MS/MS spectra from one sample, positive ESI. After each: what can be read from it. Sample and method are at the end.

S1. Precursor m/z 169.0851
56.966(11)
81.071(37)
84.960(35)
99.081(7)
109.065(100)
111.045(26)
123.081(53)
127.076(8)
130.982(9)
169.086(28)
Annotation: Ion C9H13O3+, likely [M+H]+ of C9H12O3; structure open. Confidence 0.90.
Candidates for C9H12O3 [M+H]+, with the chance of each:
  18% 3-methyl-2-(3-oxobutyl)-2H-furan-5-one, CC(=O)CCC1OC(=O)C=C1C
  14% 3,5-dimethyl-5-(2-oxopropyl)furan-2-one, CC(=O)CC1(C)C=C(C)C(=O)O1
  7% CC(=O)CCC1=C(C)COC1=O (in silico)
  3% CC(=O)CC1OC(=O)C(C)=C1C (in silico)
  58% other
Fragment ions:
  81.071 C6H9+
  99.081 C6H11O+
  109.065 C7H9O+
  111.045 C6H7O2+
  123.081 C8H11O+
  127.076 C7H11O2+
  169.086 precursor

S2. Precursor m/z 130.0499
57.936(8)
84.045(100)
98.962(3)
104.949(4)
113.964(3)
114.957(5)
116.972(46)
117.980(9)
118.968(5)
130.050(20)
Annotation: The ion is C5H8NO3+. Possibly formed in the source. Confidence 0.99.
Fragment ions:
  84.045 C4H6NO+
  130.050 precursor

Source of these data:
Mass spectrometer: Q Exactive
Preparation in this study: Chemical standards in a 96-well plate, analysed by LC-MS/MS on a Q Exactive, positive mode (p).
Study design: A plate of chemical standards run on a Q Exactive to build reference MS/MS spectra for the GNPS library using the MSMS-Chooser workflow. Each well holds a different standard, so there is no experimental comparison.
Run type: standard
Method: Q Exactive, positive mode, LC-MS/MS
Title: MSMS-Chooser - GNPS00006
